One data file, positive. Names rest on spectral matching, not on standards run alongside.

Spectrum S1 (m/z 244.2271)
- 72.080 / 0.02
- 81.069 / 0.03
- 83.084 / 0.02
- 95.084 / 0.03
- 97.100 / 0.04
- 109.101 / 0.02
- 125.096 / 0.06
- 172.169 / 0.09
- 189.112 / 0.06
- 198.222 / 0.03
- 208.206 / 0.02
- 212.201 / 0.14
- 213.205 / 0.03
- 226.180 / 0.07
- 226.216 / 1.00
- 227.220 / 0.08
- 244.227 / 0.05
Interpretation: Likely formula C14H29NO2 ([M+H]+, ion C14H30NO2+). Eluted at 4.4 min.
Annotated peaks: 125.096 = C8H13O+; 172.169 = C10H22NO+; 212.201 = C13H26NO+; 226.216 = C14H28NO+; 244.227 = C14H30NO2+ precursor

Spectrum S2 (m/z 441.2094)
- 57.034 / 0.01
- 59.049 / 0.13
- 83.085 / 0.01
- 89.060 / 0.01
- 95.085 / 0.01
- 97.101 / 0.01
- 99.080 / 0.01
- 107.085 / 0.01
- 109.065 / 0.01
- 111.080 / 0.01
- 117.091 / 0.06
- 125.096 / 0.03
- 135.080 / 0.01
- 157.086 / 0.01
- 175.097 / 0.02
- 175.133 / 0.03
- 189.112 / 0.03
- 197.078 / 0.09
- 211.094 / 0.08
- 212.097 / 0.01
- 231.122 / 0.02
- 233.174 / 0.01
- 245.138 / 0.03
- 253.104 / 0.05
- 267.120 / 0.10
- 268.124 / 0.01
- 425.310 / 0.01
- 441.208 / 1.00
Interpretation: Likely formula C20H34O9 ([M+Na]+, ion C20H34NaO9+). Eluted at 4.5 min.
Annotated peaks: 57.034 = C3H5O+; 59.049 = C3H7O+; 83.085 = C6H11+; 89.060 = C4H9O2+; 95.085 = C7H11+; 97.101 = C7H13+; 99.080 = C6H11O+; 107.085 = C8H11+; 109.065 = C7H9O+; 111.080 = C7H11O+; 117.091 = C6H13O2+; 125.096 = C8H13O+; 135.080 = C9H11O+; 157.086 = C8H13O3+; 175.097 = C8H15O4+; 175.133 = C9H19O3+; 189.112 = C9H17O4+; 197.078 = C8H14NaO4+; 211.094 = C9H16NaO4+; 231.122 = C11H19O5+; 233.174 = C12H25O4+; 245.138 = C12H21O5+; 253.104 = C11H18NaO5+; 267.120 = C12H20NaO5+; 441.208 = C20H34NaO9+ precursor

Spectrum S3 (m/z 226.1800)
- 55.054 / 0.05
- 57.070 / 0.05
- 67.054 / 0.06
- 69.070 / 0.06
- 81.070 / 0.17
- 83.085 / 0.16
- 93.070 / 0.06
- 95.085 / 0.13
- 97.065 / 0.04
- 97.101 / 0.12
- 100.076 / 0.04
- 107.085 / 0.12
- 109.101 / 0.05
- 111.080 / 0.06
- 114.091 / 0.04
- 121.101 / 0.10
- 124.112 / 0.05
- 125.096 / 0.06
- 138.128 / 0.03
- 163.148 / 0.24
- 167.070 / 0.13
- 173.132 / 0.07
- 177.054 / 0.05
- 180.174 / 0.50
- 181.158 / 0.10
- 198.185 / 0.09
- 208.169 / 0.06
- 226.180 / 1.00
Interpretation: Composition C13H24NO2+; not identified further. Eluted at 4.5 min.
Annotated peaks: 55.054 = C4H7+; 57.070 = C4H9+; 67.054 = C5H7+; 69.070 = C5H9+; 81.070 = C6H9+; 83.085 = C6H11+; 93.070 = C7H9+; 95.085 = C7H11+; 97.065 = C6H9O+; 97.101 = C7H13+; 100.076 = C5H10NO+; 107.085 = C8H11+; 109.101 = C8H13+; 111.080 = C7H11O+; 114.091 = C6H12NO+; 121.101 = C9H13+; 124.112 = C8H14N+; 125.096 = C8H13O+; 138.128 = C9H16N+; 163.148 = C12H19+; 173.132 = C13H17+; 180.174 = C12H22N+; 181.158 = C12H21O+; 198.185 = C12H24NO+; 208.169 = C13H22NO+; 226.180 = C13H24NO2+ precursor

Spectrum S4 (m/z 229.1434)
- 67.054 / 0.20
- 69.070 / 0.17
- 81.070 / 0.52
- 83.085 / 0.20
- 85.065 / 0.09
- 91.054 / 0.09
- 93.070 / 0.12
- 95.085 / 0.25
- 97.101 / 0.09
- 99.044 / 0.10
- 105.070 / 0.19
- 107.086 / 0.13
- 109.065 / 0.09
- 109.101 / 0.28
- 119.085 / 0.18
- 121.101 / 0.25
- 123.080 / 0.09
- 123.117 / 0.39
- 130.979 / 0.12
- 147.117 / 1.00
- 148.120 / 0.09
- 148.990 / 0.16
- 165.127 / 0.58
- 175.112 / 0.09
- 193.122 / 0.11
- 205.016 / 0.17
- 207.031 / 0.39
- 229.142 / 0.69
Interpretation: Tentative: FA 12:2;O2 (C12H20O4, [M+H]+). Eluted at 4.5 min.
Annotated peaks: 67.054 = C5H7+; 69.070 = C5H9+; 81.070 = C6H9+; 83.085 = C6H11+; 85.065 = C5H9O+; 91.054 = C7H7+; 93.070 = C7H9+; 95.085 = C7H11+; 105.070 = C8H9+; 107.086 = C8H11+; 109.065 = C7H9O+; 109.101 = C8H13+; 119.085 = C9H11+; 121.101 = C9H13+; 123.080 = C8H11O+; 123.117 = C9H15+; 147.117 = C11H15+; 165.127 = C11H17O+; 175.112 = C12H15O+; 193.122 = C12H17O2+; 229.142 = C12H21O4+ precursor

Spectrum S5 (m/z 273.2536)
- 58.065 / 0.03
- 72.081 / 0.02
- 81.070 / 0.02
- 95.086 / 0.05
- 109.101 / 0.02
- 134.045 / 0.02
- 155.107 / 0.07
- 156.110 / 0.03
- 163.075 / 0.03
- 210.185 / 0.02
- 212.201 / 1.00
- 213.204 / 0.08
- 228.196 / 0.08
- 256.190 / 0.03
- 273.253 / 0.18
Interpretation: Composition C15H33N2O2+; not identified further. Eluted at 4.6 min.
Annotated peaks: 95.086 = C7H11+; 212.201 = C13H26NO+; 228.196 = C13H26NO2+; 273.253 = C15H33N2O2+ precursor

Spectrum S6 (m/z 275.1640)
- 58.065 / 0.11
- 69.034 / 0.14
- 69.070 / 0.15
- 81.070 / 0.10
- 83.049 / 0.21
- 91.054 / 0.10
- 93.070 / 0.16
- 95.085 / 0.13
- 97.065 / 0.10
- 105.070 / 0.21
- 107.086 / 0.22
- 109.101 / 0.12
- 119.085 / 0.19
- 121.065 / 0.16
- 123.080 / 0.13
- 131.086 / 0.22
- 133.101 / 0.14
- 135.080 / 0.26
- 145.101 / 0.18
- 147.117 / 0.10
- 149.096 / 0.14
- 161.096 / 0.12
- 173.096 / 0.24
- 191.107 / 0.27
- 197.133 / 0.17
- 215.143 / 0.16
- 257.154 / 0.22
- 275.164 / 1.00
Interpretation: Composition C17H23O3+; not identified further. Eluted at 4.6 min.
Annotated peaks: 69.034 = C4H5O+; 69.070 = C5H9+; 81.070 = C6H9+; 83.049 = C5H7O+; 91.054 = C7H7+; 93.070 = C7H9+; 95.085 = C7H11+; 97.065 = C6H9O+; 105.070 = C8H9+; 107.086 = C8H11+; 109.101 = C8H13+; 119.085 = C9H11+; 121.065 = C8H9O+; 123.080 = C8H11O+; 131.086 = C10H11+; 133.101 = C10H13+; 135.080 = C9H11O+; 145.101 = C11H13+; 147.117 = C11H15+; 149.096 = C10H13O+; 161.096 = C11H13O+; 173.096 = C12H13O+; 191.107 = C12H15O2+; 197.133 = C15H17+; 215.143 = C15H19O+; 257.154 = C17H21O2+; 275.164 = C17H23O3+ precursor

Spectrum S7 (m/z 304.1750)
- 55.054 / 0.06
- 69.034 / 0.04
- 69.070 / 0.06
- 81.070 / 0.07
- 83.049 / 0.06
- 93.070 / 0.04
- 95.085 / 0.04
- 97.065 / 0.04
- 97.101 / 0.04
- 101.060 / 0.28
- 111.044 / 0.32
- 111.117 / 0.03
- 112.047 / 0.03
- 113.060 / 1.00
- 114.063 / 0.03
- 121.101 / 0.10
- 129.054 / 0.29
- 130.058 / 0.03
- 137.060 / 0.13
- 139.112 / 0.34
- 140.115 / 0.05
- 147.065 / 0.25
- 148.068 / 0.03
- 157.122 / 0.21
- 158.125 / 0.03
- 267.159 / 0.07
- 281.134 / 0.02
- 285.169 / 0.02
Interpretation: Likely formula C14H22O6 ([M+NH4]+, ion C14H26NO6+). Eluted at 4.7 min.
Annotated peaks: 55.054 = C4H7+; 69.070 = C5H9+; 81.070 = C6H9+; 83.049 = C5H7O+; 93.070 = C7H9+; 97.101 = C7H13+; 101.060 = C5H9O2+; 111.044 = C6H7O2+; 113.060 = C6H9O2+; 121.101 = C9H13+; 129.054 = C6H9O3+; 137.060 = C8H9O2+; 139.112 = C9H15O+; 147.065 = C6H11O4+; 157.122 = C9H17O2+

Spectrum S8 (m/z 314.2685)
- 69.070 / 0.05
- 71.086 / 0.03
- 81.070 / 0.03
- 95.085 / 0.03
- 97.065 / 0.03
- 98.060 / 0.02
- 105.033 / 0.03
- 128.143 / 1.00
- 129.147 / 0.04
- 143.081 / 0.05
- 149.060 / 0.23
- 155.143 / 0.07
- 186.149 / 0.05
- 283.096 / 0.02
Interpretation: Composition C18H36NO3+; not identified further. Eluted at 4.7 min.
Annotated peaks: 69.070 = C5H9+; 128.143 = C8H18N+; 155.143 = C10H19O+; 186.149 = C10H20NO2+

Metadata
Source given for the study: built environment
Mass spectrometer: Q Exactive
Extract: 50% ethanol
Setting: office building
Surface location: door_handle_labOrOffice
Material: metal surface swab
Method: C18 positive ESI Q Exactive Plus
Title: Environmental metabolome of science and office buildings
Tags: built environment
